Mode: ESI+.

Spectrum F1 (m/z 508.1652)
62.9610|3 113.8393|3 139.0757|100[C8H11O2+] 141.0186|36[C6H5O4+] 154.0687|7 159.0292|20[C6H7O5+] 177.0398|5[C6H9O6+] 178.2273|5 194.0663|9[C6H12NO6+] 247.3016|4 249.9302|3 261.0775|3 267.0157|3 317.0508|5[C12H13O10+] 332.1146|5 332.1523|5 367.8253|3 477.1726|3
Annotation: Likely formula C20H26O14 ([M+NH4]+, ion C20H30NO14+). (p = 0.95). CE 20.

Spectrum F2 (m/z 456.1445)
160.0430|47[C6H10NO2S+] 185.0559|7[C7H9N2O4+] 217.0610|10[C11H9N2O3+] 252.0873|16[C12H14NO5+] 262.1442|16[C15H20NO3+] 263.0925|9[C14H15O5+] 280.0644|9[C13H14NO4S+] 280.0824|18[C13H14NO6+] 280.1188|9[C14H18NO5+] 280.1540|6[C15H22NO4+] 307.0929|20[C14H15N2O6+] 321.0907|21[C15H17N2O4S+] 349.0858|100[C16H17N2O5S+] 393.1123|12[C18H21N2O6S+] 411.1240|7 413.2574|6 415.0927|9 439.1180|73[C19H23N2O8S+]
Annotation: Ion formula C19H26N3O8S+; adduct and structure open. (p = 0.98). CE 20.

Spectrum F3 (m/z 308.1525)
71.0491|13[C4H7O+] 85.0651|21[C5H9O+] 109.1010|5[C8H13+] 122.0267|7[C3H8NO2S+] 133.1011|27[C10H13+] 151.1119|48[C10H15O+] 169.1223|100[C10H17O2+] 182.0264|4 183.0891|5 187.1325|7[C10H19O3+] 230.0485|9 248.0593|13 262.1141|5 262.1434|4 290.1050|5 290.1385|4 291.1264|20[C13H23O5S+] 308.1498|19[C13H26NO5S+ (precursor)]
Annotation: Ion formula C13H26NO5S+; adduct and structure open. Likely class: Carboxylic acids and derivatives. (p = 1.00). CE 20.

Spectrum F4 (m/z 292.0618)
107.0491|2[C7H7O+] 129.0314|11[C7H6NaO+] 148.9644|4 152.0322|3[C5H7NNaO3+] 176.1071|3[C11H14NO+] 186.0197|59[C5H9NNaO3S+] 228.0318|3 233.0846|2 248.0338|4 249.0413|9 250.0509|3[C10H13NNaO3S+] 264.0543|5 269.0330|3 269.0565|6 274.0934|3 274.1097|2 282.0656|3 292.0617|100[C12H15NNaO4S+ (precursor)]
Annotation: Likely formula C12H15NO4S ([M+Na]+, ion C12H15NNaO4S+). (p = 0.95). CE 20.

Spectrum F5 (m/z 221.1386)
89.0600|100[C4H9O2+] 90.9768|9 119.0857|8[C9H11+] 131.9856|16 132.9697|8 133.0864|36[C6H13O3+] 133.1015|10 137.0599|8[C8H9O2+] 149.9962|9 160.9648|10 161.1328|8 165.0550|7 174.9916|8 175.0280|8 175.1487|11 179.1068|9 197.9935|9 199.0057|9
Annotation: Likely formula C10H20O5 ([M+H]+, ion C10H21O5+). (p = 0.93). CE 20.
Structure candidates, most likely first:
  15-Crown-5, C1COCCOCCOCCOCCO1 as [M+H]+ 0.50
  pentaethylene glycol, OCCOCCOCCOCCOCCO as [M+H-H2O]+ 0.14
  something else 0.36

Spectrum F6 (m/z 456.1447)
160.0432|15[C6H10NO2S+] 252.0873|5[C12H14NO5+] 262.1442|8[C15H20NO3+] 263.0916|7[C14H15O5+] 280.0819|12[C13H14NO6+] 280.0978|4[C17H14NO3+] 280.1176|3 280.1549|3 297.1088|5[C13H17N2O6+] 307.0931|4[C14H15N2O6+] 321.0920|4 349.0862|45[C16H17N2O5S+] 411.1226|10[C18H23N2O7S+] 415.0927|10 433.1030|5 438.1758|6 439.1179|100[C19H23N2O8S+] 456.1454|21[C19H26N3O8S+ (precursor)]
Annotation: Ion formula C19H26N3O8S+; adduct and structure open. (p = 0.98). CE 15.

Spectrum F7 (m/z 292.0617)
95.0495|4[C6H7O+] 100.0758|4 107.0492|9[C7H7O+] 129.0314|17[C7H6NaO+] 130.0654|4[C9H8N+] 176.1072|16[C11H14NO+] 186.0197|100[C5H9NNaO3S+] 206.0110|5 232.0824|6 232.0959|4 232.9976|5 249.0405|4 250.0517|4[C10H13NNaO3S+] 269.0571|7 274.0925|4 274.1086|6 274.1440|4 292.0616|67[C12H15NNaO4S+ (precursor)]
Annotation: Likely formula C12H15NO4S ([M+Na]+, ion C12H15NNaO4S+). (p = 0.98). CE 25.

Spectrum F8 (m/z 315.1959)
111.0807|7 111.1169|4 112.0841|5 139.1119|6 147.0807|4[C10H11O+] 187.1122|100[C13H15O+] 197.9974|5 199.1125|5[C14H15O+] 227.1436|8[C16H19O+] 232.9283|4 251.1620|5 253.0516|5 255.0525|10 257.0482|4 269.1905|20[C19H25O+] 297.1845|4 309.9017|5 315.1967|82[C20H27O3+ (precursor)]
Annotation: Formula C20H26O3, ion [M+H]+. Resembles 1,4a-dimethyl-9-oxo-7-propan-2-yl-3,4,10,10a-tetrahydro-2H-phenanthrene-1-carboxylic acid (CC(C)c1ccc2c(c1)C(=O)CC1C(C)(C(=O)O)CCCC21C) but not peak for peak; possibly an isomer. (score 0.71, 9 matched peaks). CE 25.

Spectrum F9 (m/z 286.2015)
51.9400|10 55.0544|19[C4H7+] 56.9650|51 57.0335|11[C3H5O+] 60.0807|10[C3H10N+] 79.0541|9[C6H7+] 84.0807|8[C5H10N+] 84.9597|7 85.0286|100[C4H5O2+] 91.0545|18[C7H7+] 95.0492|10[C6H7O+] 114.0661|8 115.0541|14[C9H7+] 116.9664|17 128.0620|9 141.0697|7[C11H9+] 153.0696|8[C12H9+] 178.2250|11
Annotation: Ion formula C15H28NO4+; adduct and structure open. Likely class: Fatty Acyls. (p = 1.00). CE 80.

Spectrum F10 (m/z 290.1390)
168.1021|16[C9H14NO2+] 230.8903|1 248.9007|3 249.0802|1 266.8734|1 267.0596|6 267.0907|2 267.8713|3 272.0948|1 272.1285|2[C16H18NO3+] 285.8815|1 290.1390|100[C16H20NO4+ (precursor)]
Annotation: Likely formula C16H19NO4 ([M+H]+, ion C16H20NO4+). (p = 0.96). CE 15.
Structure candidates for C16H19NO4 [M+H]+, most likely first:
  Benzoylecgonine, CN1C2CCC1C(C(=O)O)C(OC(=O)c1ccccc1)C2 0.42
  Norcocaine, COC(=O)C1C2CCC(CC1OC(=O)c1ccccc1)N2 0.05
  something else 0.53

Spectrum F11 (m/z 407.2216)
55.0179|2 55.0543|1 60.0810|7[C3H10N+] 73.0285|2 84.0809|2 85.0286|100[C4H5O2+] 97.1014|2 125.0963|18[C8H13O+] 130.0865|8[C6H12NO2+] 143.1069|8[C8H15O2+] 144.1021|10[C7H14NO2+] 187.0789|1 227.1280|17[C12H19O4+] 286.2017|1 349.1837|6 407.2215|3[C18H35N2O6S+ (precursor)]
Annotation: Likely formula C18H34N2O6S ([M+H]+, ion C18H35N2O6S+). (p = 0.92). CE 40.
Structure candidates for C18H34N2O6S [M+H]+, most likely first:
  CCCCCC(CC(=O)OC(CC(=O)[O-])C[N+](C)(C)C)SCC(N)C(=O)O (in silico) 0.19
  something else 0.81

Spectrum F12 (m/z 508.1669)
139.0757|100[C8H11O2+] 141.0186|39[C6H5O4+] 141.8628|5 155.0658|6 156.0286|4[C6H6NO4+] 159.0290|20[C6H7O5+] 163.9633|3 215.0703|6[C13H11O3+] 229.8788|3 261.0754|5[C14H13O5+] 268.1984|5 296.0282|6 332.1501|8[C18H22NO5+] 365.0338|9 417.6721|6 440.0956|4 443.9031|6
Annotation: Likely formula C20H26O14 ([M+NH4]+, ion C20H30NO14+). (p = 0.94). CE 25.

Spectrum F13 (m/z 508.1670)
64.0454|5 121.0653|5[C8H9O+] 139.0757|100[C8H11O2+] 139.1205|4 141.0185|40[C6H5O4+] 157.9048|4 159.0290|16[C6H7O5+] 168.9254|4 194.0663|7[C6H12NO6+] 201.9971|4 218.1891|5 279.0878|5 304.0762|4 321.9143|4 332.1330|5 345.9897|4 451.7049|4 476.4601|4
Annotation: Likely formula C20H26O14 ([M+NH4]+, ion C20H30NO14+). (p = 0.96). CE 20.

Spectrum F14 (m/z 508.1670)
139.0757|100[C8H11O2+] 141.0185|26[C6H5O4+] 145.0636|5 159.0291|19[C6H7O5+] 164.0273|5 194.0663|9[C6H12NO6+] 266.0026|5 279.0864|8[C14H15O6+] 290.0313|5 313.8782|6 315.9893|5 317.0500|8[C12H13O10+] 330.9991|5 332.1342|20[C14H22NO8+] 375.7653|5 456.0386|5 460.8382|5 485.0815|5
Annotation: Ion formula C20H30NO14+; adduct and structure open. Likely class: Organooxygen compounds. (p = 1.00). CE 15.

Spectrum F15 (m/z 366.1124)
72.0810|1 113.0347|10[C4H5N2O2+] 114.0373|3 160.0429|100[C6H10NO2S+] 166.0866|1 173.1286|4 190.0501|4[C10H8NO3+] 201.1238|2 207.0766|6[C10H11N2O3+] 267.1346|3 286.1211|3
Annotation: Likely formula C16H19N3O5S ([M+H]+, ion C16H20N3O5S+). (p = 0.97). CE 25.
Structure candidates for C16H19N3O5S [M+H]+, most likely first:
  amoxicillin diketopiperazine, CC1(C)SC(C2NC(=O)C(c3ccc(O)cc3)NC2=O)NC1C(=O)O 0.18
  something else 0.82

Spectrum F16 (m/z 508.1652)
52.9602|6 72.8839|6 85.0287|6[C4H5O2+] 113.0232|8[C5H5O3+] 139.0757|100[C8H11O2+] 141.0187|43[C6H5O4+] 159.0290|13[C6H7O5+] 165.1599|6 194.0667|12[C6H12NO6+] 312.0599|6 323.9455|6 332.0823|9[C9H18NO12+] 332.1144|10[C17H18NO6+] 332.1485|6 335.1554|6 372.9045|6 406.2249|6 427.8235|6
Annotation: Likely formula C20H26O14 ([M+NH4]+, ion C20H30NO14+). (p = 0.93). CE 25.

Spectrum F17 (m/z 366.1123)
113.0347|7[C4H5N2O2+] 114.0373|1 114.0661|1 120.0807|1 155.1066|1 160.0428|100[C6H10NO2S+] 166.0861|1 173.1286|5 190.0499|2 201.1236|7 207.0767|11[C10H11N2O3+] 250.0609|1 267.1349|4 286.1213|2 345.6828|1 348.0716|1 348.1353|1
Annotation: Likely formula C16H19N3O5S ([M+H]+, ion C16H20N3O5S+). (p = 0.95). CE 20.
Structure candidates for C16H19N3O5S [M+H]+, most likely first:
  amoxicillin diketopiperazine, CC1(C)SC(C2NC(=O)C(c3ccc(O)cc3)NC2=O)NC1C(=O)O 0.18
  something else 0.82

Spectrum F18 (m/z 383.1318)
199.0210|1 207.0650|3[C11H11O4+] 207.0996|17[C10H16NaO3+] 225.1121|1[C12H17O4+] 273.0585|9[C9H14NaO8+] 299.0803|1 342.0754|1 365.1215|2[C16H22NaO8+] 383.1314|100[C16H24NaO9+ (precursor)]
Annotation: Likely formula C16H24O9 ([M+Na]+, ion C16H24NaO9+). (p = 0.94). CE 15.
Structure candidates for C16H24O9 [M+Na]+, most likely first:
  CC(=CC1C(C(=O)OC2OC(C(=O)O)C(O)C(O)C2O)C1(C)C)CO 0.11
  something else 0.89

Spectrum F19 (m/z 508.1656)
65.0067|3 73.0284|5[C3H5O2+] 85.0287|15[C4H5O2+] 85.9778|3 93.0699|3 97.0287|5[C5H5O2+] 113.0234|6[C5H5O3+] 121.0650|19[C8H9O+] 131.0341|7[C5H7O4+] 139.0757|100[C8H11O2+] 141.0186|55[C6H5O4+] 159.0292|9[C6H7O5+] 180.9717|4 187.1888|3 190.0863|4 253.7628|3 403.0139|3 450.0760|4
Annotation: Likely formula C20H26O14 ([M+NH4]+, ion C20H30NO14+). (p = 0.97). CE 40.

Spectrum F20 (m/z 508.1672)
50.0533|3 52.9061|3 85.0285|6[C4H5O2+] 113.0237|6[C5H5O3+] 114.0666|3 121.0650|6[C8H9O+] 130.8653|3 139.0757|100[C8H11O2+] 141.0186|45[C6H5O4+] 149.0134|2 159.0291|13[C6H7O5+] 205.0852|3 251.8328|2 271.2445|3 314.1392|4 332.1494|5[C18H22NO5+] 409.7847|3 504.1011|4
Annotation: Likely formula C20H26O14 ([M+NH4]+, ion C20H30NO14+). (p = 0.98). CE 30.

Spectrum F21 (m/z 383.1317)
97.0260|9[C3H6NaO2+] 189.1020|2 199.0213|6[C6H8NaO6+] 207.0654|14[C11H11O4+] 207.0994|100[C10H16NaO3+] 225.1123|2 254.0819|2 273.0582|57[C9H14NaO8+] 365.1208|3 383.1307|60[C16H24NaO9+ (precursor)]
Annotation: Likely formula C16H24O9 ([M+Na]+, ion C16H24NaO9+). (p = 0.94). CE 25.
Structure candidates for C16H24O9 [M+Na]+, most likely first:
  CC(=CC1C(C(=O)OC2OC(C(=O)O)C(O)C(O)C2O)C1(C)C)CO 0.11
  something else 0.89

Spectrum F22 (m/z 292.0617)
85.0283|5[C4H5O2+] 89.0419|10[C4H9S+] 100.0756|6[C5H10NO+] 107.0493|19[C7H7O+] 114.0661|5 129.0314|23[C7H6NaO+] 130.0652|6[C9H8N+] 152.0314|6[C5H7NNaO3+] 176.1068|8[C11H14NO+] 186.0197|100[C5H9NNaO3S+] 223.0275|5 241.0387|5 246.1126|7 269.0563|8 274.0928|7 274.1085|7 274.1440|5 292.0612|22[C12H15NNaO4S+ (precursor)]
Annotation: Likely formula C12H15NO4S ([M+Na]+, ion C12H15NNaO4S+). (p = 0.94). CE 30.

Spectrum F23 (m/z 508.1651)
54.0824|4 85.0286|6[C4H5O2+] 93.0701|6[C7H9+] 131.0341|5[C5H7O4+] 139.0757|100[C8H11O2+] 141.0186|54[C6H5O4+] 159.0292|11[C6H7O5+] 177.0548|4[C10H9O3+] 221.8236|4 248.7339|4 332.1136|5[C17H18NO6+] 332.1522|6 345.3009|4 437.8275|4 477.7446|6
Annotation: Likely formula C20H26O14 ([M+NH4]+, ion C20H30NO14+). (p = 0.97). CE 30.

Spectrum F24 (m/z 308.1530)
133.1010|1[C10H13+] 151.1116|4[C10H15O+] 169.1224|23[C10H17O2+] 178.2260|1 187.1329|6[C10H19O3+] 201.0941|1 230.0490|2 245.1207|1 248.0598|1 267.0526|1 273.1155|1 285.0059|1 285.1006|2 290.1064|1 290.1410|4 291.1262|36[C13H23O5S+] 308.1522|100[C13H26NO5S+ (precursor)]
Annotation: Ion formula C13H26NO5S+; adduct and structure open. (p = 1.00). CE 10.

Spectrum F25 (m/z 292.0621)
129.0313|5[C7H6NaO+] 176.1070|5[C11H14NO+] 186.0199|62[C5H9NNaO3S+] 223.0283|14[C8H10NNaO3S+•] 224.0296|7 232.0837|5 232.9993|8 241.0383|5 246.0453|4 249.0417|30 250.0253|8 250.0398|4 250.9016|4 268.8703|4 269.0577|11 269.1189|5 274.0376|4 292.0620|100[C12H15NNaO4S+ (precursor)]
Annotation: Likely formula C12H15NO4S ([M+Na]+, ion C12H15NNaO4S+). (p = 0.93). CE 20.
Structure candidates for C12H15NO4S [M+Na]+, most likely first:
  CC(=O)NC(CSCc1ccc(O)cc1)C(=O)O 0.17
  CC(=O)NC(CSCc1ccccc1O)C(=O)O (in silico) 0.03
  something else 0.80

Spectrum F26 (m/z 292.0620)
129.0311|9[C7H6NaO+] 186.0199|61[C5H9NNaO3S+] 188.0122|3 196.8895|3 207.8722|3 224.0290|3 248.0348|3[C10H11NNaO3S+] 249.0424|9 250.9017|4 251.0583|3 264.0545|7 268.9110|5 268.9951|3 269.0324|5 269.0569|9 269.8717|8 282.0653|5 292.0619|100[C12H15NNaO4S+ (precursor)]
Annotation: Likely formula C12H15NO4S ([M+Na]+, ion C12H15NNaO4S+). (p = 0.96). CE 20.

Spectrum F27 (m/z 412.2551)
58.0652|5[C3H8N+] 68.0496|10[C4H6N+] 73.0285|4 84.0809|5[C5H10N+] 86.0604|100[C4H8NO+] 87.0445|13[C4H7O2+] 89.0601|30[C4H9O2+] 110.0715|3 112.0760|40[C6H10NO+] 113.0602|3 130.0863|7[C6H12NO2+] 174.1128|9[C8H16NO3+] 201.9800|3 218.1384|5[C10H20NO4+] 236.1282|9 285.7030|3 302.2359|3 412.2525|4[C18H38NO9+ (precursor)]
Annotation: Ion formula C18H38NO9+; adduct and structure open. This ion alone may not settle the call. (p = 0.92). CE 40.

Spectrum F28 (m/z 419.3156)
51.9146|7 57.0699|18[C4H9+] 71.0857|37[C5H11+] 85.1011|19[C6H13+] 120.8793|7 149.0234|100[C8H5O3+] 178.2276|12 189.0436|12 223.0760|7 232.7577|8 241.0749|27 243.0609|9 244.0964|12 252.7463|7 259.0852|18 265.0049|7 288.2695|8 388.4211|7
Annotation: Likely formula C26H42O4 ([M+H]+, ion C26H43O4+). (p = 0.99). CE 40.
Structure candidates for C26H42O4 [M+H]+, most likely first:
  Maxacalcitol, C=C1C(=CC=C2CCCC3(C)C2CCC3C(C)OCCC(C)(C)O)CC(O)CC1O 0.32
  Diisononyl phthalate, CC(C)CCCCCCOC(=O)c1ccccc1C(=O)OCCCCCCC(C)C 0.07
  Octyl decyl phthalate, CCCCCCCCCCOC(=O)c1ccccc1C(=O)OCCCCCCCC 0.07
  Dinonyl phthalate, CCCCCCCCCOC(=O)c1ccccc1C(=O)OCCCCCCCCC 0.04
  something else 0.50

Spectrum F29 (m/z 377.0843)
114.0663|2 195.2069|2 199.0215|5[C6H8NaO6+] 199.8208|2 201.0522|100[C10H10NaO3+] 209.9803|2 241.0749|3 243.0879|15 259.0861|3 261.2352|2 275.9842|2 276.3099|2 279.0294|2 297.0397|2 331.0439|2 349.0091|2 359.1364|2 377.0846|8[C16H18NaO9+ (precursor)]
Annotation: Likely formula C16H18O9 ([M+Na]+, ion C16H18NaO9+). (p = 0.96). CE 25.

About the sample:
Organism listed for the study: Homo sapiens
Project: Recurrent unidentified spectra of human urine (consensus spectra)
